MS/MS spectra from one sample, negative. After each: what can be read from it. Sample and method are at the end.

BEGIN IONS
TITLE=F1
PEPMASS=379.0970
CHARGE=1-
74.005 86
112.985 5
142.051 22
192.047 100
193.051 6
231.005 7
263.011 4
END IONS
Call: Likely formula C17H20N2O6S ([M-H]-, ion C17H19N2O6S-). Confidence 0.98. It comes off at 9.5 min. Energy setting: 30.
Peak formulas, by exact mass: m/z 263.011 C11H7N2O4S-; m/z 192.047 C10H10NOS-; m/z 142.051 C6H8NO3-
Chance of each structure for C17H20N2O6S [M-H]-: CC1(C)SC(C(NC(=O)Cc2ccccc2)C(=O)O)N(C=O)C1C(=O)O: 0.17; CC1(C)SC2C(NC(=O)C(C(=O)O)c3ccccc3)C(O)N2C1C(=O)O: 0.12; CC1(C)SC(C(C=O)NC(=O)C(C(=O)O)c2ccccc2)NC1C(=O)O: 0.05; CC1(NC(=O)Cc2ccccc2)SC(C)(C)C(C(=O)O)(C(=O)O)N1C=O: 0.05; none of these: 0.61

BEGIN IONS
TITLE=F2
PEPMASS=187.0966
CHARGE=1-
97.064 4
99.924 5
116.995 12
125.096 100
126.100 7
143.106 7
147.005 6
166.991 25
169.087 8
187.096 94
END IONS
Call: Likely formula C9H16O4 ([M-H]-, ion C9H15O4-). Confidence 0.90. It comes off at 9.8 min. Energy setting: 30.
Peak formulas, by exact mass: m/z 187.096 C9H15O4- (precursor); m/z 143.106 C8H15O2-; m/z 125.096 C8H13O-; m/z 97.064 C6H9O-
Chance of each structure for C9H16O4 [M-H]-: Azelaic acid, O=C(O)CCCCCCCC(=O)O: 0.32; Aspinonene, CC(O)C=CC(O)(CO)C1OC1C: 0.03; none of these: 0.65

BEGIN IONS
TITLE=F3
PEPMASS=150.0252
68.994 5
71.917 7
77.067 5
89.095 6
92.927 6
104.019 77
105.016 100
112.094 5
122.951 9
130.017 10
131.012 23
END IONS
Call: No annotation. It comes off at 10.7 min. Energy setting: 30.

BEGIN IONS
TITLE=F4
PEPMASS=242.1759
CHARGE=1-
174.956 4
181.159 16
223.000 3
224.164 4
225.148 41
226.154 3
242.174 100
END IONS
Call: Likely formula C13H25NO3 ([M-H]-, ion C13H24NO3-). Likely class: Fatty Acyls. Confidence 0.97. It comes off at 13.2 min. Energy setting: 30.
Peak formulas, by exact mass: m/z 242.174 C13H24NO3- (precursor); m/z 225.148 C13H21O3-; m/z 224.164 C13H22NO2-; m/z 181.159 C12H21O-
Chance of each structure for C13H25NO3 [M-H]-: 13-amino-13-oxotridecanoic acid, NC(=O)CCCCCCCCCCCC(=O)O (in silico): 0.18; none of these: 0.82

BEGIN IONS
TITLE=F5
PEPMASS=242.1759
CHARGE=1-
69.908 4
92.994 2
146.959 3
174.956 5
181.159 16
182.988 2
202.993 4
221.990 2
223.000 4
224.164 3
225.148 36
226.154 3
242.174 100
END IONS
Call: Likely formula C13H25NO3 ([M-H]-, ion C13H24NO3-). Likely class: Fatty Acyls. Confidence 0.97. It comes off at 13.5 min. Energy setting: 30.
Peak formulas, by exact mass: m/z 242.174 C13H24NO3- (precursor); m/z 225.148 C13H21O3-; m/z 224.164 C13H22NO2-; m/z 181.159 C12H21O-
Chance of each structure for C13H25NO3 [M-H]-: 13-amino-13-oxotridecanoic acid, NC(=O)CCCCCCCCCCCC(=O)O (in silico): 0.18; none of these: 0.82

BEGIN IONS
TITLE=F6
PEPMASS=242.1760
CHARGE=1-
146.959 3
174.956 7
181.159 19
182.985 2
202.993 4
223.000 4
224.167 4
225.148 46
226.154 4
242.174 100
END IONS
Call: Likely formula C13H25NO3 ([M-H]-, ion C13H24NO3-). Likely class: Fatty Acyls. Confidence 0.97. It comes off at 13.7 min. Energy setting: 30.
Peak formulas, by exact mass: m/z 242.174 C13H24NO3- (precursor); m/z 225.148 C13H21O3-; m/z 181.159 C12H21O-
Chance of each structure for C13H25NO3 [M-H]-: 13-amino-13-oxotridecanoic acid, NC(=O)CCCCCCCCCCCC(=O)O (in silico): 0.18; none of these: 0.82

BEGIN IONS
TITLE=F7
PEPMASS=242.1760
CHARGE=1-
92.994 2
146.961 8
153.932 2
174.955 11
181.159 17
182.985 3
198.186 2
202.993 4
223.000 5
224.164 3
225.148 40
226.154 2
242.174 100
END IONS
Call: Likely formula C13H25NO3 ([M-H]-, ion C13H24NO3-). Confidence 0.97. It comes off at 14.1 min. Energy setting: 30.
Peak formulas, by exact mass: m/z 242.174 C13H24NO3- (precursor); m/z 225.148 C13H21O3-; m/z 224.164 C13H22NO2-; m/z 181.159 C12H21O-
Chance of each structure for C13H25NO3 [M-H]-: 13-amino-13-oxotridecanoic acid, NC(=O)CCCCCCCCCCCC(=O)O (in silico): 0.18; none of these: 0.82

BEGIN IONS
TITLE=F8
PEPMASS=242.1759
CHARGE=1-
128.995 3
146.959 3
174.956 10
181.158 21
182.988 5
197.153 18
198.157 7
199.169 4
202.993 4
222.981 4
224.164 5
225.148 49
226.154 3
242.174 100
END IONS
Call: Likely formula C13H25NO3 ([M-H]-, ion C13H24NO3-). Confidence 0.94. It comes off at 14.4 min. Energy setting: 30.
Peak formulas, by exact mass: m/z 242.174 C13H24NO3- (precursor); m/z 225.148 C13H21O3-; m/z 224.164 C13H22NO2-; m/z 199.169 C12H23O2-; m/z 197.153 C12H21O2-; m/z 181.158 C12H21O-
Chance of each structure for C13H25NO3 [M-H]-: 13-amino-13-oxotridecanoic acid, NC(=O)CCCCCCCCCCCC(=O)O (in silico): 0.18; none of these: 0.82

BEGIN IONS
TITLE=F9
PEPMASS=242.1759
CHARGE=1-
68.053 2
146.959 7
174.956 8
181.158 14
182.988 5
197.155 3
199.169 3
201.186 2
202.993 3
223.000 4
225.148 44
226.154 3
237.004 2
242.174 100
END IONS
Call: Likely formula C13H25NO3 ([M-H]-, ion C13H24NO3-). Likely class: Fatty Acyls. Confidence 0.95. It comes off at 14.7 min. Energy setting: 30.
Peak formulas, by exact mass: m/z 242.174 C13H24NO3- (precursor); m/z 225.148 C13H21O3-; m/z 199.169 C12H23O2-; m/z 181.158 C12H21O-
Chance of each structure for C13H25NO3 [M-H]-: 13-amino-13-oxotridecanoic acid, NC(=O)CCCCCCCCCCCC(=O)O (in silico): 0.18; none of these: 0.82

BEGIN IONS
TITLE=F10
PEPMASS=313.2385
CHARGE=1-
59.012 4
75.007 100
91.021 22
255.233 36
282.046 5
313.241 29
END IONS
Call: Likely formula C18H34O4 ([M-H]-, ion C18H33O4-). Confidence 0.90. It comes off at 15.2 min. Energy setting: 30.
Peak formulas, by exact mass: m/z 75.007 C2H3O3-; m/z 59.012 C2H3O2-
Chance of each structure for C18H34O4 [M-H]-: 2-hexadecanoyloxyacetic acid, CCCCCCCCCCCCCCCC(=O)OCC(=O)O: 0.31; none of these: 0.69

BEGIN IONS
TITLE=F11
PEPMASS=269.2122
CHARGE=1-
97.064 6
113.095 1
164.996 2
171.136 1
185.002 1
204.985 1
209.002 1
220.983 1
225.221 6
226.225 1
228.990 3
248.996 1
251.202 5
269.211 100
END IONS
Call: Likely formula C16H30O3 ([M-H]-, ion C16H29O3-). Likely class: Fatty Acyls. Confidence 0.95. It comes off at 16.3 min. Energy setting: 30.
Peak formulas, by exact mass: m/z 269.211 C16H29O3- (precursor); m/z 225.221 C15H29O-; m/z 113.095 C7H13O-; m/z 97.064 C6H9O-
Chance of each structure for C16H30O3 [M-H]-: 7-Keto palmitic acid, CCCCCCCCCC(=O)CCCCCC(=O)O: 0.41; 11-Oxohexadecanoic acid, CCCCCC(=O)CCCCCCCCCC(=O)O: 0.08; 15-oxo-hexadecanoic acid, CC(=O)CCCCCCCCCCCCCC(=O)O: 0.05; 4-keto palmitic acid, CCCCCCCCCCCCC(=O)CCC(=O)O: 0.03; none of these: 0.43

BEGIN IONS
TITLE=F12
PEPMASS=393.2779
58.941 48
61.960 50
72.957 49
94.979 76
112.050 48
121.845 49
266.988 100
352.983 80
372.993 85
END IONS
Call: Unknown. It comes off at 17.1 min. Energy setting: 30.

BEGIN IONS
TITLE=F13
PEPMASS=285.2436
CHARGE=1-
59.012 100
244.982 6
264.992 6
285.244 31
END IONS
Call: Ion formula C17H33O3-; adduct and structure open. Confidence 0.90. It comes off at 17.8 min. Energy setting: 30.
Peak formulas, by exact mass: m/z 285.244 C17H33O3- (precursor); m/z 59.012 C2H3O2-

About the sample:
Organism or sample type: Homo sapiens
Mass spectrometer: Agilent 6545 QTOF
Material: breast cancer cells
Extract: 80% methanol
Strain: MDA-MB-231
Genotype: KDM2B knockdown (shKDM2B)
This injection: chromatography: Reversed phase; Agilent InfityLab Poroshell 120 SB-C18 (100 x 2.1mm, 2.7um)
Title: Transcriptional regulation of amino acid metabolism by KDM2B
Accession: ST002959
